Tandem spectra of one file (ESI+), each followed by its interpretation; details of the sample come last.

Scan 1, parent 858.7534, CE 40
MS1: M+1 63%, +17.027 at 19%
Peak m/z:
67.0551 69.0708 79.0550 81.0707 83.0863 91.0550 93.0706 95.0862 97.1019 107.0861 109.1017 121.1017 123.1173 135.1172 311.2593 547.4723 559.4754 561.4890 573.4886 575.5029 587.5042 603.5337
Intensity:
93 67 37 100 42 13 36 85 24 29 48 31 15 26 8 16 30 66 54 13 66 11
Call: Main product ions: 81.0707 C6H9+, 67.0551 C5H7+. Lipid: TG 51:4 (C54H96O6, [M+NH4]+). RT 9.9 min.

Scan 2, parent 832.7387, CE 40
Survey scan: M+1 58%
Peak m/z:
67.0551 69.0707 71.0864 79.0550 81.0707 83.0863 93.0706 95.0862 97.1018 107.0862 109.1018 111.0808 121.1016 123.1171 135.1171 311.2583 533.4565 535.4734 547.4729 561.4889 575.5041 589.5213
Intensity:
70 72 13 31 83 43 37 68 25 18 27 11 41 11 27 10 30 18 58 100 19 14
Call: Main product ions: 121.1016 C9H13+, 95.0862 C7H11+, 83.0863 C6H11+, 81.0707 C6H9+, 69.0707 C5H9+, 67.0551 C5H7+. Lipid: TG 49:3 (C52H94O6, [M+NH4]+). Only the total of carbons and double bonds is known. RT 9.9 min.

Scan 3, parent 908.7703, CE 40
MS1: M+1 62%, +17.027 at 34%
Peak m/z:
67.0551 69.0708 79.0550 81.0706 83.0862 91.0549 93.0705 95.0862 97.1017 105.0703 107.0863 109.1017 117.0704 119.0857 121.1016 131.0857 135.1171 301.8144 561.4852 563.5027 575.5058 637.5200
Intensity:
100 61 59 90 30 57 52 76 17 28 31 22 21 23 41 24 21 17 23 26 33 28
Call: Peaks explained: 81.0706 C6H9+, 67.0551 C5H7+. Level 3: TG 55:7 | C58H98O6 | [M+NH4]+. RT 9.9 min.

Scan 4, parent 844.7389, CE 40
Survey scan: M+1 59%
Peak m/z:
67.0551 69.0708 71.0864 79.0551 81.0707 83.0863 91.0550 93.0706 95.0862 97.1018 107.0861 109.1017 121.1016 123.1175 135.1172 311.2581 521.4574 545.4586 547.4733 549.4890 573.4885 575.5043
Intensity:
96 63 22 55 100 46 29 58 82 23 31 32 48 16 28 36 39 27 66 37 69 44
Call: Peaks explained: 95.0862 C7H11+, 93.0706 C7H9+, 81.0707 C6H9+, 79.0551 C6H7+, 69.0708 C5H9+, 67.0551 C5H7+. Level 3: TG 50:4 | C53H94O6 | [M+NH4]+. Sum composition; the individual chains are not resolved. RT 10.0 min.

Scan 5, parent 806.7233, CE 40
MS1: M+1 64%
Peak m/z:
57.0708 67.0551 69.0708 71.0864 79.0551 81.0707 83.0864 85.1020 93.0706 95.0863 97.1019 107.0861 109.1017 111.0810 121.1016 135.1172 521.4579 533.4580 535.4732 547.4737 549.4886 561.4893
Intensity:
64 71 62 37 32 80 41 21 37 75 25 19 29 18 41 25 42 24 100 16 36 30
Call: Fragment formulas: 521.4579 C33H61O4+, 95.0863 C7H11+, 81.0707 C6H9+, 69.0708 C5H9+, 67.0551 C5H7+, 57.0708 C4H9+. triacylglycerol; TG 47:2; C50H92O6; [M+NH4]+. RT 10.0 min.

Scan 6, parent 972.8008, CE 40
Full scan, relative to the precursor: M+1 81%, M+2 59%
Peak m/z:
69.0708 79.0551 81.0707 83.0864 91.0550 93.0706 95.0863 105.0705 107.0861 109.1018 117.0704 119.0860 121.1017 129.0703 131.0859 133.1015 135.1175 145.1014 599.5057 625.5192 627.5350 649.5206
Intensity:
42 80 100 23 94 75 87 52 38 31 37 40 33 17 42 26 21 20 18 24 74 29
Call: Main product ions: 95.0863 C7H11+, 91.0550 C7H7+, 81.0707 C6H9+. triacylglycerol; TG 60:10; C63H102O6; [M+NH4]+. Only the total of carbons and double bonds is known. RT 10.0 min.

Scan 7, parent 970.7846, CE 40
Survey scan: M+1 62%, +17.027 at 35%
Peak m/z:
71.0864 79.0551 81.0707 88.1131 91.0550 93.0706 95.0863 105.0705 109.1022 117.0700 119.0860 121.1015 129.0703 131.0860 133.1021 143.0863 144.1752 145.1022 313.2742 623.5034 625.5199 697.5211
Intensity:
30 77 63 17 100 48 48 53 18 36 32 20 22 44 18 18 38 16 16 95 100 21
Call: Peaks explained: 91.0550 C7H7+, 81.0707 C6H9+, 79.0551 C6H7+. Ion formula C63H104NO6+; adduct and structure open. Confidence 1.00. RT 10.0 min.

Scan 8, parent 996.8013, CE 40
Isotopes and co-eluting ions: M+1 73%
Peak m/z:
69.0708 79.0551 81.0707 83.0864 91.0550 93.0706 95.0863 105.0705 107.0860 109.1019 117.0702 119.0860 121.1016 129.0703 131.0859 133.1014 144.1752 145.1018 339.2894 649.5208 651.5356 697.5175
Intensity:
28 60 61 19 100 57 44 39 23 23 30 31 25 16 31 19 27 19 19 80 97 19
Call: Fragment formulas: 649.5208 C43H69O4+, 95.0863 C7H11+, 93.0706 C7H9+, 91.0550 C7H7+, 81.0707 C6H9+, 79.0551 C6H7+. Ion formula C65H106NO6+; adduct and structure open. Confidence 1.00. RT 10.0 min.

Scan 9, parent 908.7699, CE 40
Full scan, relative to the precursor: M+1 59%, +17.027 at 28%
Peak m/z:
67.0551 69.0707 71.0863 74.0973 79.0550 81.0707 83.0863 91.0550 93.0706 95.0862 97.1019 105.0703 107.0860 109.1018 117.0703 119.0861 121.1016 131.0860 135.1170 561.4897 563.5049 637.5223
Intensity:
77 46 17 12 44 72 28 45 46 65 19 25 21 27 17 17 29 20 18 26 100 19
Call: Main product ions: 563.5049 C36H67O4+, 67.0551 C5H7+. Ion formula C58H102NO6+; adduct and structure open. Confidence 1.00. RT 10.0 min.

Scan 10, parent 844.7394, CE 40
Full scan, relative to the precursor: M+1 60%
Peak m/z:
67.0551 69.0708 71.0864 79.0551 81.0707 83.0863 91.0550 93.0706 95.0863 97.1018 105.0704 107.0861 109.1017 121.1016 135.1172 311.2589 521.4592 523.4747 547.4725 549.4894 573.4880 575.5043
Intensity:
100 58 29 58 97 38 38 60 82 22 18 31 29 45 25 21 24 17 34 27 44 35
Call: Assigned ions: 81.0707 C6H9+, 67.0551 C5H7+. Level 3: TG 50:4 | C53H94O6 | [M+NH4]+. Only the total of carbons and double bonds is known. RT 10.0 min.

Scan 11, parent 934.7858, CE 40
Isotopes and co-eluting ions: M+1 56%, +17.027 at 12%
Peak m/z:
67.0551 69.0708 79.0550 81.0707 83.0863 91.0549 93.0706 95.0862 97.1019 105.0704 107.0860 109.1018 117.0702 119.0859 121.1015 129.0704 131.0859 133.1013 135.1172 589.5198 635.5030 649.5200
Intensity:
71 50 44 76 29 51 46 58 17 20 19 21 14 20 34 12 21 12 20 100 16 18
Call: Fragments: 95.0862 C7H11+, 81.0707 C6H9+, 67.0551 C5H7+. triacylglycerol; TG 57:8; C60H100O6; [M+NH4]+. Only the total of carbons and double bonds is known. RT 10.0 min.

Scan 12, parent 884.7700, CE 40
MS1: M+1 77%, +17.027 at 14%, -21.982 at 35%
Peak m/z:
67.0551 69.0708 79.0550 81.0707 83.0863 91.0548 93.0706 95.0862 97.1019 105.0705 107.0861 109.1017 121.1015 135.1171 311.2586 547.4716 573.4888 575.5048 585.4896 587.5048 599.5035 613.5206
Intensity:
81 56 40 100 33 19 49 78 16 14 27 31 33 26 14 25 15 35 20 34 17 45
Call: Peaks explained: 81.0707 C6H9+, 67.0551 C5H7+. Lipid: TG 53:5 (C56H98O6, [M+NH4]+). Sum composition; the individual chains are not resolved. RT 10.1 min.

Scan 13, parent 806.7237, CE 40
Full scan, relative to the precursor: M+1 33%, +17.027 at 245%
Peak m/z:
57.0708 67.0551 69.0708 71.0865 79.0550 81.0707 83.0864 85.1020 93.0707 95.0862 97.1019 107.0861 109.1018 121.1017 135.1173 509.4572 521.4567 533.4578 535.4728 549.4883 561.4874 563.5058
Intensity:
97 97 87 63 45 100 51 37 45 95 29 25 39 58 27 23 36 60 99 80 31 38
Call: Main product ions: 95.0862 C7H11+, 81.0707 C6H9+, 67.0551 C5H7+, 57.0708 C4H9+. [M+NH4]+ of TG 47:2, C50H92O6 (rule-based lipid annotation). Only the total of carbons and double bonds is known. RT 10.1 min.

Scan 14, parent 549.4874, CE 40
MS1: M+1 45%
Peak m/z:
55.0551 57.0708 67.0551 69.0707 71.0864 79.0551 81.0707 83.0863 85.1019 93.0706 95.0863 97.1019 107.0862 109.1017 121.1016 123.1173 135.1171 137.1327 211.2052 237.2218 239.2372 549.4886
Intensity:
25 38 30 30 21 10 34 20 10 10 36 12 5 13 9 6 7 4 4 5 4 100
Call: Assigned ions: 95.0863 C7H11+, 81.0707 C6H9+, 67.0551 C5H7+, 57.0708 C4H9+. Ion formula C35H65O4+; adduct and structure open. Likely class: Glycerolipids. Confidence 1.00. RT 10.1 min.

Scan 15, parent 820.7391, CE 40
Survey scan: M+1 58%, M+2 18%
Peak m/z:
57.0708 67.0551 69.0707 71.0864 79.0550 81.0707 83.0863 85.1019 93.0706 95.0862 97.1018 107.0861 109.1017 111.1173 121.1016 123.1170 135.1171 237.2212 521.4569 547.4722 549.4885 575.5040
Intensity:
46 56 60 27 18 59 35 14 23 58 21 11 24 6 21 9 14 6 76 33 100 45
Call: Fragment formulas: 81.0707 C6H9+, 69.0707 C5H9+. Level 3: TG 48:2 | C51H94O6 | [M+NH4]+. RT 10.1 min.

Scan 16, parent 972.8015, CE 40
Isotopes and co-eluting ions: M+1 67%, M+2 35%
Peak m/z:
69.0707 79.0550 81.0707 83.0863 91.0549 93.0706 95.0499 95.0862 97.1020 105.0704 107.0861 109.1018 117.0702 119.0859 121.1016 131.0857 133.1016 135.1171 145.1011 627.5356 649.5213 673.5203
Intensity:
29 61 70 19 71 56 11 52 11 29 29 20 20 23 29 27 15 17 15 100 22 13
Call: Main product ions: 93.0706 C7H9+, 91.0549 C7H7+, 81.0707 C6H9+, 79.0550 C6H7+. triacylglycerol; TG 60:10; C63H102O6; [M+NH4]+. Only the total of carbons and double bonds is known. RT 10.1 min.

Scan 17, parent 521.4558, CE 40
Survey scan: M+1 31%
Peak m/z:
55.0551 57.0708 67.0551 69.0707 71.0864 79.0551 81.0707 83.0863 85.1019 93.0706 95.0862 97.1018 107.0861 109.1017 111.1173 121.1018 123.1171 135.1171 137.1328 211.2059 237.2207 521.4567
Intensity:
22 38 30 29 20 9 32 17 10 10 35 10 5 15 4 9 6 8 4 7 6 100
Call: Peaks explained: 95.0862 C7H11+, 57.0708 C4H9+. Ion formula C33H61O4+; adduct and structure open. Likely class: Glycerolipids. Confidence 0.99. RT 10.1 min.

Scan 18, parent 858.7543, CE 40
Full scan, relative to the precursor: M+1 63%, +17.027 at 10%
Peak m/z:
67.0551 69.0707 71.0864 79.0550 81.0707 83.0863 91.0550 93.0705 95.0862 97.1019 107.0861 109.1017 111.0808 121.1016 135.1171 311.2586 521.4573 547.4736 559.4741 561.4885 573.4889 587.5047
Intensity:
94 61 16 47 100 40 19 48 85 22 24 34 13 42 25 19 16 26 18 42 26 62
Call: Fragment formulas: 587.5047 C38H67O4+, 95.0862 C7H11+, 93.0705 C7H9+, 81.0707 C6H9+, 69.0707 C5H9+, 67.0551 C5H7+. Lipid: TG 51:4 (C54H96O6, [M+NH4]+). RT 10.1 min.

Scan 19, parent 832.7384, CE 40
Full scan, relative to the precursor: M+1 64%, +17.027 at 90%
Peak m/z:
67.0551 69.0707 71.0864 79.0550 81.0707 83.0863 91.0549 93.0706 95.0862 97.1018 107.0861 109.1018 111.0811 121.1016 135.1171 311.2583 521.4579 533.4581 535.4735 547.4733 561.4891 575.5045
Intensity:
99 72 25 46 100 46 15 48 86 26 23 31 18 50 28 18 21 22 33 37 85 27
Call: Fragment formulas: 561.4891 C36H65O4+, 121.1016 C9H13+, 95.0862 C7H11+, 81.0707 C6H9+, 69.0707 C5H9+, 67.0551 C5H7+. [M+NH4]+ of TG 49:3, C52H94O6 (rule-based lipid annotation). RT 10.1 min.

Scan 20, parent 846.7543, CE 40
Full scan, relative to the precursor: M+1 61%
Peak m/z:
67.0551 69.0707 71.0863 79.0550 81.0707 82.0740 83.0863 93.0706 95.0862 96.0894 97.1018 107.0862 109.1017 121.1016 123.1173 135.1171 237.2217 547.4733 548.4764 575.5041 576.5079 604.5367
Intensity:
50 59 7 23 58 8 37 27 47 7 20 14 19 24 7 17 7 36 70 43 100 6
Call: Fragments: 81.0707 C6H9+, 69.0707 C5H9+, 67.0551 C5H7+. Lipid: TG 50:3 (C53H96O6, [M+NH4]+). RT 10.1 min.

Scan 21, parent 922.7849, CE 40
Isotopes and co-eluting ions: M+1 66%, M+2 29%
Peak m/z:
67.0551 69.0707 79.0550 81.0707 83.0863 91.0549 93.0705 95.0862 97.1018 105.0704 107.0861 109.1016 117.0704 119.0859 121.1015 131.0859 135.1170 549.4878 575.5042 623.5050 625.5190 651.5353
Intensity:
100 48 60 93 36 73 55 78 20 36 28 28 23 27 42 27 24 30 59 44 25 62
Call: Fragments: 81.0707 C6H9+, 67.0551 C5H7+. Level 3: TG 56:7 | C59H100O6 | [M+NH4]+. RT 10.1 min.

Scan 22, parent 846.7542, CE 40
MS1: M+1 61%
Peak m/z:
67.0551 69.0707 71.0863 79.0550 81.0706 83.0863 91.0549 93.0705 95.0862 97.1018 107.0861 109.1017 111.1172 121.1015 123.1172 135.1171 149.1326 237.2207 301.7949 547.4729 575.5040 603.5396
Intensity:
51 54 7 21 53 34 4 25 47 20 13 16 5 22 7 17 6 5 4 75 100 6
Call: Fragments: 95.0862 C7H11+, 93.0705 C7H9+, 83.0863 C6H11+, 81.0706 C6H9+, 69.0707 C5H9+, 67.0551 C5H7+. Lipid: TG 50:3 (C53H96O6, [M+NH4]+). Sum composition; the individual chains are not resolved. RT 10.1 min.

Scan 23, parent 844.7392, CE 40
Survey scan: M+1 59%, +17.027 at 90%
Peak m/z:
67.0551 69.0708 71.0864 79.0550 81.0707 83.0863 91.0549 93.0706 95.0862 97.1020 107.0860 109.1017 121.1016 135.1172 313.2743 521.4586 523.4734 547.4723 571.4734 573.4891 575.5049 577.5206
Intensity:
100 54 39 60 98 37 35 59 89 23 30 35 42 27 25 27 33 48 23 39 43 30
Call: Peaks explained: 95.0862 C7H11+, 93.0706 C7H9+, 81.0707 C6H9+, 79.0550 C6H7+, 69.0708 C5H9+, 67.0551 C5H7+. triacylglycerol; TG 50:4; C53H94O6; [M+NH4]+. Sum composition; the individual chains are not resolved. RT 10.1 min.

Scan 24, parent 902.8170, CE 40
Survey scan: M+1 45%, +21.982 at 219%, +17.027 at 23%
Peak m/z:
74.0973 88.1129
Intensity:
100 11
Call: Ion formula C57H108NO6+; adduct and structure open. Confidence 0.98. RT 10.1 min.

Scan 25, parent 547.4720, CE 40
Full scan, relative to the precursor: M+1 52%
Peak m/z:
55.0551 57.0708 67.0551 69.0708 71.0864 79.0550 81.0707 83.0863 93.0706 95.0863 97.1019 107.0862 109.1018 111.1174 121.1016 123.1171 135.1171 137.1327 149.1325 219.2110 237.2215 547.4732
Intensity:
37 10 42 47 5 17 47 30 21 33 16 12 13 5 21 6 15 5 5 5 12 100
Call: Assigned ions: 81.0707 C6H9+, 69.0708 C5H9+, 67.0551 C5H7+. Ion formula C35H63O4+; adduct and structure open. Likely class: Glycerolipids. Confidence 0.99. RT 10.1 min.

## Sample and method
Source: Homo sapiens
Acquired on: Thermo Q Exactive HF hybrid Orbitrap
Study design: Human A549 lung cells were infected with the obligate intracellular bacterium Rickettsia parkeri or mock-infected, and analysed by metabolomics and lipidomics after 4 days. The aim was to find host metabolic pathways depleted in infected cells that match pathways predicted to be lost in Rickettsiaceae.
Treatment: mock infection (DMEM only)
Time: 4 days
Strain: A549
Material: A549 cells
Title: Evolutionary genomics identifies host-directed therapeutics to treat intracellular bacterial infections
